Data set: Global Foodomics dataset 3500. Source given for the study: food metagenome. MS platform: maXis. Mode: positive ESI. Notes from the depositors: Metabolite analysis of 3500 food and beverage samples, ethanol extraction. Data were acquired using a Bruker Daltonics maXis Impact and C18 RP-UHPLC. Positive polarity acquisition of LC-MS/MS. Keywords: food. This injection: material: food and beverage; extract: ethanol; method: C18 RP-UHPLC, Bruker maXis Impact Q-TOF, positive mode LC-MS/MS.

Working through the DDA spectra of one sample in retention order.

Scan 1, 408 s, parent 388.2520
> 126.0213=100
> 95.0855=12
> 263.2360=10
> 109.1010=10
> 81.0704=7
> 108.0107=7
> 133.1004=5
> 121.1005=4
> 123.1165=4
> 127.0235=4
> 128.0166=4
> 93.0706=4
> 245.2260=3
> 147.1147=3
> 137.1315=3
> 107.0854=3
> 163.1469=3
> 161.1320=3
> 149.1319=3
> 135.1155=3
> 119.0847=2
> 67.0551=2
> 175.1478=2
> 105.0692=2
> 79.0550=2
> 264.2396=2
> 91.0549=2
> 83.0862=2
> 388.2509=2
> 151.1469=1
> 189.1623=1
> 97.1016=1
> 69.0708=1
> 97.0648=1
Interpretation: Lipid FA 18:2 amide of taurine (C20H37NO4S, [M+H]+), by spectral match. Class: N-acyl amide.
Peaks:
- 79.0550 = C6H7+
- 81.0704 = C6H9+
- 83.0862 = C6H11+
- 91.0549 = C7H7+
- 93.0706 = C7H9+
- 95.0855 = C7H11+
- 97.0648 = C6H9O+
- 97.1016 = C7H13+
- 105.0692 = C8H9+
- 107.0854 = C8H11+
- 108.0107 = C2H6NO2S+
- 109.1010 = C8H13+
- 119.0847 = C9H11+
- 121.1005 = C9H13+
- 123.1165 = C9H15+
- 126.0213 = C2H8NO3S+
- 128.0166 = C5H6NOS+
- 133.1004 = C10H13+
- 135.1155 = C10H15+
- 137.1315 = C10H17+
- 149.1319 = C11H17+
- 151.1469 = C11H19+
- 161.1320 = C12H17+
- 163.1469 = C12H19+
- 175.1478 = C13H19+
- 189.1623 = C14H21+
- 245.2260 = C18H29+
- 263.2360 = C18H31O+
- 388.2509 = precursor

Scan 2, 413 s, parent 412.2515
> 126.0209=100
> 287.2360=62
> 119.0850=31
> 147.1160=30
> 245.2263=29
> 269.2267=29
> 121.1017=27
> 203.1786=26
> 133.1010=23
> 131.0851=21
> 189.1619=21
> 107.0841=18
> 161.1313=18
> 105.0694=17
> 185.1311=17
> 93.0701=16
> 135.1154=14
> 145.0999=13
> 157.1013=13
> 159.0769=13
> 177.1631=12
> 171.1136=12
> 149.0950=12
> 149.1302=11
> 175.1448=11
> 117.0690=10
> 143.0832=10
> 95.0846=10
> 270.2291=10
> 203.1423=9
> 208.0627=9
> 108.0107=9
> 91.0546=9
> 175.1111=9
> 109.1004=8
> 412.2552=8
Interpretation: Lipid FA 20:4 amide of taurine (C22H37NO4S, [M+H]+), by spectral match. Class: N-acyl amide.
Peaks:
- 91.0546 = C7H7+
- 93.0701 = C7H9+
- 95.0846 = C7H11+
- 105.0694 = C8H9+
- 107.0841 = C8H11+
- 108.0107 = C2H6NO2S+
- 109.1004 = C8H13+
- 117.0690 = C9H9+
- 119.0850 = C9H11+
- 121.1017 = C9H13+
- 126.0209 = C2H8NO3S+
- 131.0851 = C10H11+
- 133.1010 = C10H13+
- 135.1154 = C10H15+
- 145.0999 = C11H13+
- 147.1160 = C11H15+
- 149.0950 = C10H13O+
- 157.1013 = C12H13+
- 161.1313 = C12H17+
- 175.1111 = C12H15O+
- 177.1631 = C13H21+
- 185.1311 = C14H17+
- 189.1619 = C14H21+
- 203.1786 = C15H23+
- 245.2263 = C18H29+
- 287.2360 = C20H31O+

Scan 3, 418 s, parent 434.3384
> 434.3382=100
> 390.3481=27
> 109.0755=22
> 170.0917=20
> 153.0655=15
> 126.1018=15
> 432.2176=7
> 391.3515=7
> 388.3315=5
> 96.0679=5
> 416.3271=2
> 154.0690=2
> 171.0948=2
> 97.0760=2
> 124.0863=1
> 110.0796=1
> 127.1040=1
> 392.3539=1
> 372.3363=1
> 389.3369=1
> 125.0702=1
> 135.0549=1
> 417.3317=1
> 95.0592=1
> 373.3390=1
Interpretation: Ion C25H44N3O3+, likely [M+H]+ of C25H43N3O3; structure open. Likely class: Carboxylic acids and derivatives. (p = 0.99).
Peaks:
- 97.0760 = C5H9N2+
- 109.0755 = C6H9N2+
- 124.0863 = C6H10N3+
- 126.1018 = C6H12N3+
- 153.0655 = C7H9N2O2+
- 170.0917 = C7H12N3O2+
- 372.3363 = C24H42N3+ loss of CH2O3
- 388.3315 = C24H42N3O+ loss of CH2O2
- 390.3481 = C24H44N3O+ loss of CO2
- 416.3271 = C25H42N3O2+ loss of H2O
- 434.3382 = precursor

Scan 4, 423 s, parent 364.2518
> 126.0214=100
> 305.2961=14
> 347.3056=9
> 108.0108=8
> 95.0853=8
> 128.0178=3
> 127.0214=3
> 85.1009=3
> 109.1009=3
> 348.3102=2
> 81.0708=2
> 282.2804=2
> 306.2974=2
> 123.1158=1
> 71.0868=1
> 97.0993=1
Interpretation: Tau-C16:0, C18H37NO4S, [M+H]+, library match (level 2). SMILES CCCCCCCCCCCCCCCC(=O)NCCS(=O)(=O)O Chain, branch and double-bond positions are not determined. (Lipids and lipid-like molecules / Fatty Acyls).
Peaks:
- 81.0708 = C6H9+
- 85.1009 = C6H13+
- 95.0853 = C7H11+
- 108.0108 = C2H6NO2S+
- 109.1009 = C8H13+
- 123.1158 = C9H15+
- 126.0214 = C2H8NO3S+
- 127.0214 = C6H7OS+

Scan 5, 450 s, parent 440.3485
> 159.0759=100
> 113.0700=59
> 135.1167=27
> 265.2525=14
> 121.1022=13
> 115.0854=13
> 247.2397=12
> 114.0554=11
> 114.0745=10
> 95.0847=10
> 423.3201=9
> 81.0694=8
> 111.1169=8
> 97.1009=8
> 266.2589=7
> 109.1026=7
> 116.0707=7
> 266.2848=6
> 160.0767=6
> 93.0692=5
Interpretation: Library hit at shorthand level: FA 18:1 amide of citrulline | C24H45N3O4 | [M+H]+. Compound class: N-acyl amide.
Peaks:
- 81.0694 = C6H9+
- 93.0692 = C7H9+
- 95.0847 = C7H11+
- 97.1009 = C7H13+
- 111.1169 = C8H15+
- 113.0700 = C5H9N2O+
- 114.0554 = C5H8NO2+
- 115.0854 = C5H11N2O+
- 116.0707 = C5H10NO2+
- 135.1167 = C10H15+
- 159.0759 = C6H11N2O3+
- 247.2397 = C18H31+
- 265.2525 = C18H33O+
- 266.2589 = C16H32N3+
- 423.3201 = C24H43N2O4+ loss of NH3

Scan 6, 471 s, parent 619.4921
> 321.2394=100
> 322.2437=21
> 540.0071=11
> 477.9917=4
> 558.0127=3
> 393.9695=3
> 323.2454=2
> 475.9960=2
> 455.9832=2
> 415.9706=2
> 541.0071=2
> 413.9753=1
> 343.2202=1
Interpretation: Ion formula C36H68NaO6+; adduct and structure open. (p = 0.90)

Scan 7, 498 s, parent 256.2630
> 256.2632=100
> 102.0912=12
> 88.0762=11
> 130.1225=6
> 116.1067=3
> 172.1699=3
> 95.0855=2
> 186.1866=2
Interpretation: C16H33NO, [M+H]+: Palmitamide or an isomer (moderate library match). CCCCCCCCCCCCCCCC(N)=O Chain isomers are possible. Belongs to Fatty Acyls.
Peaks:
- 88.0762 = C4H10NO+
- 102.0912 = C5H12NO+
- 116.1067 = C6H14NO+
- 130.1225 = C7H16NO+
- 172.1699 = C10H22NO+ loss of C6H12
- 256.2632 = precursor

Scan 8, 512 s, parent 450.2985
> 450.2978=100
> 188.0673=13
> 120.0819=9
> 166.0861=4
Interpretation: Ion C27H41NNaO3+, likely [M+Na]+ of C27H41NO3; structure open. Likely class: Carboxylic acids and derivatives. This ion alone may not settle the call. (p = 0.91).
Peaks:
- 166.0861 = C9H12NO2+
- 188.0673 = C9H11NNaO2+
- 450.2978 = precursor

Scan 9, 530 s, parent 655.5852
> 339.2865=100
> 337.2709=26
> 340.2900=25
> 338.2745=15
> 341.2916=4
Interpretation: Ion formula C38H80NaO6+; adduct and structure open. (p = 0.91)

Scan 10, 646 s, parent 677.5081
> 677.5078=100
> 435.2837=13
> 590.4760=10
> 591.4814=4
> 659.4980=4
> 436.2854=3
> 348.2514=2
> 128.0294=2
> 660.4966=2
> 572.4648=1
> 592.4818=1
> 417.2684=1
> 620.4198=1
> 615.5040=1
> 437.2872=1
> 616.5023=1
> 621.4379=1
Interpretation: Ion C37H70N2NaO7+, likely [M+Na]+ of C37H70N2O7; structure open. Likely class: Carboxylic acids and derivatives. (p = 0.99).
Peaks:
- 417.2684 = C22H38N2NaO4+
- 435.2837 = C22H40N2NaO5+
- 615.5040 = C36H68N2NaO4+ loss of CH2O3
- 659.4980 = C37H68N2NaO6+ loss of H2O
- 677.5078 = precursor
Candidates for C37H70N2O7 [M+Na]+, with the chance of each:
- CC(C)CCCCCCCCCCCC(=O)OC(CCCCCCCCCCCC(C)C)CC(=O)NCC(=O)NC(CO)C(=O)O (0.48)
- NAGlySer 15:0/17:0, CCCCCCCCCCCCCCC(=O)OC(CCCCCCCC)CCCCCCCC(=O)NCC(=O)NC(CO)C(=O)O (0.07)
- CCCC(C)CCCCCCCCCC(CC(=O)NCC(=O)NC(CO)C(=O)O)OC(=O)CCCCCCCCCCCC(C)C (0.05)
- none of these (0.40)

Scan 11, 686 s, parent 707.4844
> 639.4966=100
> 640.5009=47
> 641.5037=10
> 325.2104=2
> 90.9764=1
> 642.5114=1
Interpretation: No confident match or formula.

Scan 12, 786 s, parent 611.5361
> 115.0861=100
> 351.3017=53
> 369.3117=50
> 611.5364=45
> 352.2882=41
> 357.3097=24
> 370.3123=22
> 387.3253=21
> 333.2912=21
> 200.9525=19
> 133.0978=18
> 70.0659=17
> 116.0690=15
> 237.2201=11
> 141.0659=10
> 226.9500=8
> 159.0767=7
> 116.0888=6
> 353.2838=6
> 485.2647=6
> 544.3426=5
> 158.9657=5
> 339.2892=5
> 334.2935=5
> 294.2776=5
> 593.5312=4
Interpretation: Ion C36H71N2O5+, likely [M+H]+ of C36H70N2O5; structure open. (p = 0.97).
Peaks:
- 70.0659 = C4H8N+
- 115.0861 = C5H11N2O+
- 116.0690 = C5H10NO2+
- 133.0978 = C5H13N2O2+
- 141.0659 = C6H9N2O2+
- 159.0767 = C6H11N2O3+
- 237.2201 = C16H29O+
- 294.2776 = C19H36NO+
- 333.2912 = C21H37N2O+
- 339.2892 = C21H39O3+
- 351.3017 = C21H39N2O2+
- 357.3097 = C20H41N2O3+
- 369.3117 = C21H41N2O3+
- 611.5364 = precursor
Candidates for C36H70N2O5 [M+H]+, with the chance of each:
- CCCCCCCCCCCCCC(CC(=O)NC(CCCN)C(=O)O)OC(=O)CCCCCCCCCCCC(C)C (in silico) (0.08)
- CCCCCCCCCCCCCCC(=O)OC(CCCCCCCCCCCCC)CC(=O)NC(CCCN)C(=O)O (in silico) (0.03)
- CC(C)CCCCCCCCCCCC(=O)OC(CCCCCCCCCCC(C)C)CC(=O)NC(CCCN)C(=O)O (in silico) (0.03)
- none of these (0.86)
